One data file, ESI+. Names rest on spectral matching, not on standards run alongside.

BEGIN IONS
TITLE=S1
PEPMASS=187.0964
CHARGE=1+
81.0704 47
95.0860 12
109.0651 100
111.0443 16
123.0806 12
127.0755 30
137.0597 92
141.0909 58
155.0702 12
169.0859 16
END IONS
Ion formula C9H15O4+; adduct and structure open. (p = 1.00). Observed at 4.5 min.
Peaks:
81.0704 = C6H9+
95.0860 = C7H11+ loss of C2H4O4
109.0651 = C7H9O+ loss of C2H6O3
111.0443 = C6H7O2+ loss of C3H8O2
127.0755 = C7H11O2+ loss of C2H4O2
137.0597 = C8H9O2+ loss of CH6O2
141.0909 = C8H13O2+ loss of CH2O2
155.0702 = C8H11O3+ loss of CH4O
169.0859 = C9H13O3+ loss of H2O

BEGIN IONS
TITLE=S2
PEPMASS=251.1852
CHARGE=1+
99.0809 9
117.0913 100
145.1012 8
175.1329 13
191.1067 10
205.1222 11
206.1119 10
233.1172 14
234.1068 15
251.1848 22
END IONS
C12H27O5+; most likely C12H26O5 as [M+H]+. No structure assigned. Class: Organooxygen compounds. (p = 0.98). Observed at 4.6 min.
Peaks:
99.0809 = C6H11O+
117.0913 = C6H13O2+
175.1329 = C9H19O3+ loss of C3H8O2
251.1848 = C12H27O5+ (precursor)

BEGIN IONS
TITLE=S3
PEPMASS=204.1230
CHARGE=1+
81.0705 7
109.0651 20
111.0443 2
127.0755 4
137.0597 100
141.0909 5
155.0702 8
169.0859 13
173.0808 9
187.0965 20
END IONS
Ion formula C9H18NO4+; adduct and structure open. (p = 1.00). Observed at 4.6 min.
Peaks:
81.0705 = C6H9+
109.0651 = C7H9O+ loss of C2H9NO3
127.0755 = C7H11O2+ loss of C2H7NO2
137.0597 = C8H9O2+ loss of CH9NO2
141.0909 = C8H13O2+ loss of CH5NO2
155.0702 = C8H11O3+ loss of CH7NO
169.0859 = C9H13O3+ loss of H2O + NH3
173.0808 = C8H13O4+ loss of CH5N
187.0965 = C9H15O4+ loss of NH3

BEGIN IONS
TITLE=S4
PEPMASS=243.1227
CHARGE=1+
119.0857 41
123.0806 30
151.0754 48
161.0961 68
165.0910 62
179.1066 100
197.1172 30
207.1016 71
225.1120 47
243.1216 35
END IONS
C12H19O5+; most likely C12H18O5 as [M+H]+. No structure assigned. (p = 0.89). Observed at 4.6 min.
Peaks:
119.0857 = C9H11+
151.0754 = C9H11O2+ loss of C3H8O3
161.0961 = C11H13O+ loss of CH6O4
165.0910 = C10H13O2+ loss of C2H6O3
179.1066 = C11H15O2+ loss of CH2O2 + H2O
197.1172 = C11H17O3+ loss of CH2O2
207.1016 = C12H15O3+ loss of 2 H2O
225.1120 = C12H17O4+ loss of H2O
243.1216 = C12H19O5+ (precursor)

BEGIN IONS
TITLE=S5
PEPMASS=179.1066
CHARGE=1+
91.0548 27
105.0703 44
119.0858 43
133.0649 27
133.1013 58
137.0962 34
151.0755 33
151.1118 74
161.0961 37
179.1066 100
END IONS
Ion formula C11H15O2+; adduct and structure open. (p = 1.00) Possibly an in-source product of S4. Observed at 4.6 min.
Peaks:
91.0548 = C7H7+ loss of C4H8O2
105.0703 = C8H9+ loss of C3H6O2
119.0858 = C9H11+ loss of C2H4O2
133.0649 = C9H9O+ loss of C2H6O
137.0962 = C9H13O+ loss of C2H2O
151.0755 = C9H11O2+ loss of C2H4
151.1118 = C10H15O+ loss of CO
161.0961 = C11H13O+ loss of H2O
179.1066 = C11H15O2+ (precursor)

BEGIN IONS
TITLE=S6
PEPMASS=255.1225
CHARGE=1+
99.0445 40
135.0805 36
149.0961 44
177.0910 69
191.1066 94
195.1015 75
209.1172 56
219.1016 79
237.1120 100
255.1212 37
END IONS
Ion formula C13H19O5+; adduct and structure open. (p = 1.00). Observed at 4.6 min.
Peaks:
99.0445 = C5H7O2+
177.0910 = C11H13O2+ loss of C2H6O3
191.1066 = C12H15O2+ loss of CH2O2 + H2O
195.1015 = C11H15O3+ loss of C2H4O2
209.1172 = C12H17O3+ loss of CH2O2
219.1016 = C13H15O3+ loss of 2 H2O
237.1120 = C13H17O4+ loss of H2O
255.1212 = C13H19O5+ (precursor)

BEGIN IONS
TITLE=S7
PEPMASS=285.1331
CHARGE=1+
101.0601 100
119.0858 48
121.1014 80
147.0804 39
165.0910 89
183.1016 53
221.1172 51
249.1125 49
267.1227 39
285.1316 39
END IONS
C14H21O6+; most likely C14H20O6 as [M+H]+. No structure assigned. (p = 0.72). Observed at 4.6 min.
Peaks:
101.0601 = C5H9O2+
119.0858 = C9H11+
147.0804 = C10H11O+
165.0910 = C10H13O2+
183.1016 = C10H15O3+
221.1172 = C13H17O3+ loss of CH2O2 + H2O
249.1125 = C14H17O4+ loss of 2 H2O
267.1227 = C14H19O5+ loss of H2O
285.1316 = C14H21O6+ (precursor)
Candidates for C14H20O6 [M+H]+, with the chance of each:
CCC12CCOC(O1)OC21COC(=O)CC1C(C)C=O: 0.06
CC1C(=O)OC2OC3(C)CCC4C(O)CCC1C24OO3: 0.06
other: 0.88

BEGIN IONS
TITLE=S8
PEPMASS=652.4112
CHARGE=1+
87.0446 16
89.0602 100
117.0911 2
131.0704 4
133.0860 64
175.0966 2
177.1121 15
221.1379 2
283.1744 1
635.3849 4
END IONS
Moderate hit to HO-PEG14-OH, OCCOCCOCCOCCOCCOCCOCCOCCOCCOCCOCCOCCOCCOCCO; C28H58O15 as [M+NH4]+. The formula is firmer than the structure. Observed at 4.7 min.
Peaks:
87.0446 = C4H7O2+
89.0602 = C4H9O2+
117.0911 = C6H13O2+
131.0704 = C6H11O3+
175.0966 = C8H15O4+
177.1121 = C8H17O4+
221.1379 = C10H21O5+
635.3849 = C28H59O15+ loss of NH3

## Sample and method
Study organism: Lingulodinium
Mass spectrometer: Q Exactive
Preparation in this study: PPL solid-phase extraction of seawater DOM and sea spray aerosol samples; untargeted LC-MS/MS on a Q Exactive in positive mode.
Sample metadata: method: positive mode; material: sea spray aerosol (PPL extracted); setting: coastal pier, red tide bloom
Dataset: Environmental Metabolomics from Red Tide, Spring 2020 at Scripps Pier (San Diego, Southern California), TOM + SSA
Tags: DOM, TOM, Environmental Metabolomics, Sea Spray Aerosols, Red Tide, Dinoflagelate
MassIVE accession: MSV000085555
